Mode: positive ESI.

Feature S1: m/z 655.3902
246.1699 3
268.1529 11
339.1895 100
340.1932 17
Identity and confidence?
Composition C30H56N4NaO10+; not identified further. (p = 0.97). Elutes at 428 s.

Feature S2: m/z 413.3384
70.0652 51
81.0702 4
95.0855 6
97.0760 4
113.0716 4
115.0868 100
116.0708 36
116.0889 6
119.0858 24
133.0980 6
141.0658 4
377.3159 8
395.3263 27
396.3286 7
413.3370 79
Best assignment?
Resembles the [M+H]+ spectrum of FA 16:1 amide of ornithine (m/z 369.3112); the precursor differs by +C2H4O. Formula C23H44N2O4, [M+H]+. The link is tentative. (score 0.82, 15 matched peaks). Elutes at 637 s.

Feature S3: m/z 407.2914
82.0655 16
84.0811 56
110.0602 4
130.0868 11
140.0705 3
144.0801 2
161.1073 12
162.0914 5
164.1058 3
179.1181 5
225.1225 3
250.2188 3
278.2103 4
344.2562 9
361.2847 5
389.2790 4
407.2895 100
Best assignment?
Ion C23H39N2O4+, likely [M+H]+ of C23H38N2O4; structure open. (p = 0.72). Elutes at 526 s.

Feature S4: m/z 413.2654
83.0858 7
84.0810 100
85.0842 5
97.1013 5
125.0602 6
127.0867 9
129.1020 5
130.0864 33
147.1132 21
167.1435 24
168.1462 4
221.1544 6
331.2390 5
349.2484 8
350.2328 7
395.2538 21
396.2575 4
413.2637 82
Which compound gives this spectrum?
Ion C21H37N2O6+, likely [M+H]+ of C21H36N2O6; structure open. (p = 0.98). Elutes at 462 s.

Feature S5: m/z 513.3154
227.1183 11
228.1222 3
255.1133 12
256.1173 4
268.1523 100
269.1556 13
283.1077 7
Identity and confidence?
Composition C24H46N2NaO8+; not identified further. Another ion of the same compound would help confirm this. (p = 0.92). Elutes at 429 s.

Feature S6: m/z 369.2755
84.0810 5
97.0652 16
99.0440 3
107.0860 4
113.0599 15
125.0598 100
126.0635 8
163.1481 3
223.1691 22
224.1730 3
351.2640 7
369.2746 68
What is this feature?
Ion C20H37N2O4+, likely [M+H]+ of C20H36N2O4; structure open. (p = 0.77). Elutes at 502 s.

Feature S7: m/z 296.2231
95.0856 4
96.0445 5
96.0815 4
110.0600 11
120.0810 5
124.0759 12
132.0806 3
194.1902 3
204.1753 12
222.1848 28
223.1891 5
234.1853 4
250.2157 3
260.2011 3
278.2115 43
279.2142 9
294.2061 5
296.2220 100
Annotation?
Composition C17H30NO3+; not identified further. (p = 0.99). Elutes at 504 s.

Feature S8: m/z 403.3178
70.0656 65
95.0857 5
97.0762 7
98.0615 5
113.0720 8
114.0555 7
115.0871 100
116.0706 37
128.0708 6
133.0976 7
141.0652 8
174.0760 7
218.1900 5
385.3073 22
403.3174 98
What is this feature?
Ion C21H43N2O5+, likely [M+H]+ of C21H42N2O5; structure open. (p = 0.99). Elutes at 599 s.
Ranked candidates for C21H42N2O5 [M+H]+: CCCCCCCCCCCCCC(O)C(O)C(=O)NC(CCCN)C(=O)O (in silico), p=13%; NCCCC(NC(=O)CC(O)CCCCCCCCCCCCCO)C(=O)O (in silico), p=7%; something else, p=80%

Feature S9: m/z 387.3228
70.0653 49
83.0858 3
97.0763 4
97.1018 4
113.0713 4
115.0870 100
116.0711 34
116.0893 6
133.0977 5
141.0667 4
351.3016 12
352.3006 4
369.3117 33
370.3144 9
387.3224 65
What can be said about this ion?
Composition C21H43N2O4+; not identified further. (p = 1.00). Elutes at 613 s.

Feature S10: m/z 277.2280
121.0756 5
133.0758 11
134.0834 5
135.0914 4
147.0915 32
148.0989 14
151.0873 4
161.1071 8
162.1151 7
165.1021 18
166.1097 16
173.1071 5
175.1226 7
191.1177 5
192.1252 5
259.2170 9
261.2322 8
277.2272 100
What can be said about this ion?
Composition C17H29N2O+; not identified further. (p = 0.92). Elutes at 523 s.

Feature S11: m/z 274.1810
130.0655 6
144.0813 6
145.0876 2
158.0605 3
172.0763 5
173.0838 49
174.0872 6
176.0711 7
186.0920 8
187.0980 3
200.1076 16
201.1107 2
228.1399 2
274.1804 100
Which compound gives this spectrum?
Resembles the [M+H]+ spectrum of a known compound (CCCCCCCCCc1c(C)c(O)c2ccccc2[n+]1[O-], m/z 302.2115); the precursor differs by -C2H4. Formula C17H23NO2, [M+H]+. The scaffold is a hypothesis. Elutes at 592 s.

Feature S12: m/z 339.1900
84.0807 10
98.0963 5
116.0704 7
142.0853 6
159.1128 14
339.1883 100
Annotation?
Ion C15H28N2NaO5+, likely [M+Na]+ of C15H28N2O5; structure open. Another ion of the same compound would help confirm this. (p = 0.91). Elutes at 440 s.

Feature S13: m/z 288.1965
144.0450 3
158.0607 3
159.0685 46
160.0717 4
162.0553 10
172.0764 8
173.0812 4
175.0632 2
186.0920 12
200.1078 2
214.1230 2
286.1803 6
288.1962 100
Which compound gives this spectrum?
Composition C18H26NO2+; not identified further. Class: Quinolines and derivatives. (p = 1.00). Elutes at 634 s.

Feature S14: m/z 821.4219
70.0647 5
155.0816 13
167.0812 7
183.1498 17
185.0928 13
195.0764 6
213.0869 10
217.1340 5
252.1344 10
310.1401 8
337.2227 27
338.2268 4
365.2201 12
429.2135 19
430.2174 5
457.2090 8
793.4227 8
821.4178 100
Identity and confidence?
Ion C41H57N8O10+, likely [M+H]+ of C41H56N8O10; structure open. Class: Carboxylic acids and derivatives. (p = 0.92). Elutes at 453 s.

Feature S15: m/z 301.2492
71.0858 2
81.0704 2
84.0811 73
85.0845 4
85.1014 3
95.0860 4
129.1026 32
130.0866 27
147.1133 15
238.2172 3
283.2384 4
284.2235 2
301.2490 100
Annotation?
Composition C16H33N2O3+; not identified further. (p = 1.00). Elutes at 436 s.

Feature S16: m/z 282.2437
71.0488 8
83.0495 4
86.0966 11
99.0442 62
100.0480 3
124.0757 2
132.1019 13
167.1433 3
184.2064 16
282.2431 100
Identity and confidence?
Tentative composition C17H32NO2+. (p = 0.87). Elutes at 625 s.

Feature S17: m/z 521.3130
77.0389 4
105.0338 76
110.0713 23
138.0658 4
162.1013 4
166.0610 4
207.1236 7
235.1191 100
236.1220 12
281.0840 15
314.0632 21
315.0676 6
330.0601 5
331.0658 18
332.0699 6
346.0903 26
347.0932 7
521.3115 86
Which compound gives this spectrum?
No confident match or formula. Elutes at 540 s.

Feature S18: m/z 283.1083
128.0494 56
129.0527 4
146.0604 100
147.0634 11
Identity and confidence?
Ion C16H15N2O3+, likely [M+H]+ of C16H14N2O3; structure open. (p = 0.87). Elutes at 449 s.

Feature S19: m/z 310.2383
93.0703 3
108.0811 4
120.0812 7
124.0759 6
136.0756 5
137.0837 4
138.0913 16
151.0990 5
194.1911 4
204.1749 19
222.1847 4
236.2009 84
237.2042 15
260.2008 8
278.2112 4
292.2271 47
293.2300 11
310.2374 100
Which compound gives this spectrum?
Composition C18H32NO3+; not identified further. (p = 0.99). Elutes at 606 s.

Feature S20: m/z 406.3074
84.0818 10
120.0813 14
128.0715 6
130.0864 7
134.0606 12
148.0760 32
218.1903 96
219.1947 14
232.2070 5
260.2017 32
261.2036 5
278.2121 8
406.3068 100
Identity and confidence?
Tentative composition C23H40N3O3+. (p = 0.66). Elutes at 592 s.

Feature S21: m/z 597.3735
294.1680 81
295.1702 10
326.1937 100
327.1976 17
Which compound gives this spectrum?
No annotation. Elutes at 458 s.

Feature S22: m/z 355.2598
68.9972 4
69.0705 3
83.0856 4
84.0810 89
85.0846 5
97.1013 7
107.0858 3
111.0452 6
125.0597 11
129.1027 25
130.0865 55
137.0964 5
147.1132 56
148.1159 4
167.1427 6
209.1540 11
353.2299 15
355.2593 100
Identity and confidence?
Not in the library, but it fragments like FA 13:1 amide of lysine offset by +13.9793 = +O -H2. Formula C19H34N2O4, [M+H]+. Probably CH2 oxidized to a carbonyl; the site is not known. The formula is firmer than the structure. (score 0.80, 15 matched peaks). Elutes at 473 s.

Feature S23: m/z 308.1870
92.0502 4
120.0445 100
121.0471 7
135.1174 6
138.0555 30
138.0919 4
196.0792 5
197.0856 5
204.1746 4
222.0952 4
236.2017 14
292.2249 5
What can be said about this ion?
Ion C17H26NO4+, likely [M+H]+ of C17H25NO4; structure open. (p = 0.99). Elutes at 619 s.
Ranked candidates for C17H25NO4 [M+H]+: O=C(CCCCCCCCCO)Nc1ccccc1C(=O)O (in silico), p=15%; something else, p=85%

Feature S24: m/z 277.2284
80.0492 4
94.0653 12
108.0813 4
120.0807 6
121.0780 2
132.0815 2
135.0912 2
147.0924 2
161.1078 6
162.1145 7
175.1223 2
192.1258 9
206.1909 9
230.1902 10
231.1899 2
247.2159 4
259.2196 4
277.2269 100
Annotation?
Tentative composition C17H29N2O+. (p = 0.82). Elutes at 568 s.

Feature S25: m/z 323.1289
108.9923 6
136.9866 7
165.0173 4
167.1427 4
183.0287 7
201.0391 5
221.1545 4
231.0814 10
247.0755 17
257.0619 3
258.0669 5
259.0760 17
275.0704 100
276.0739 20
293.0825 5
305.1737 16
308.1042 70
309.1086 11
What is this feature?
Ion C20H19O4+, likely [M+H]+ of C20H18O4; structure open. Class: Benzene and substituted derivatives. (p = 0.98). Elutes at 593 s.
Ranked candidates for C20H18O4 [M+H]+: 4''-Deoxyterphenyllin, COc1cc(-c2ccccc2)c(OC)c(O)c1-c1ccc(O)cc1, p=9%; 2,5-dimethoxy-3,6-diphenylbenzene-1,4-diol, COc1c(O)c(-c2ccccc2)c(OC)c(O)c1-c1ccccc1, p=9%; 4,6-dimethoxy-2,5-diphenylbenzene-1,3-diol, COc1c(O)c(-c2ccccc2)c(O)c(OC)c1-c1ccccc1, p=7%; 3-(4-hydroxyphenyl)-2,5-dimethoxy-6-phenylphenol, COc1cc(-c2ccc(O)cc2)c(OC)c(O)c1-c1ccccc1, p=6%; something else, p=69%

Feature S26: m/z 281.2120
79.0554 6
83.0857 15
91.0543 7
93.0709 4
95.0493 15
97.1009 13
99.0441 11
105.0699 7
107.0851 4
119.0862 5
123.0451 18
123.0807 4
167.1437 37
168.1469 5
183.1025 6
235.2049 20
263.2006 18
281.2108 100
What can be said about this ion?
Composition C17H29O3+; not identified further. (p = 0.97). Elutes at 631 s.

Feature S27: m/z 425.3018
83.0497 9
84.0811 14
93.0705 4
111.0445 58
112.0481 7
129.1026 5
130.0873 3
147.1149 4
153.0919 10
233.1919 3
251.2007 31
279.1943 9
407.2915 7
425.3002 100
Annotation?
Tentative composition C23H41N2O5+. (p = 0.66). Elutes at 537 s.

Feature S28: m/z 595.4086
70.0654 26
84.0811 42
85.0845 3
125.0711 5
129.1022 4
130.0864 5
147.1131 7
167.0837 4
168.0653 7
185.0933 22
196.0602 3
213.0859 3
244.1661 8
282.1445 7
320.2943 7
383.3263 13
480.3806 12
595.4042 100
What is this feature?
Ion C31H55N4O7+, likely [M+H]+ of C31H54N4O7; structure open. (p = 0.96). Elutes at 638 s.

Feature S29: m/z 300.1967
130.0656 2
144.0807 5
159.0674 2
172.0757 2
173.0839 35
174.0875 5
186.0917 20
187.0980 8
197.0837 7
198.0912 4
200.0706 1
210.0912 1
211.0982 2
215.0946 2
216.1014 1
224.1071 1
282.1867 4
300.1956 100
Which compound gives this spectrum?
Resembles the [M+H]+ spectrum of HMHQ (CCCCCCCc1nc2ccccc2c(O)c1C, m/z 258.1852); the precursor differs by +C2H2O. That gives C19H25NO2 ([M+H]+). The scaffold is a hypothesis. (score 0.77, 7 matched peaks). Elutes at 546 s.

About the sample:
Species: Burkholderia
Acquired on: impact
Time: 24 h
Medium: LB
Extract: solid-phase extraction
Strain: Burkholderia multivorans CF-1
Study: Burkholderia trimethoprim LB
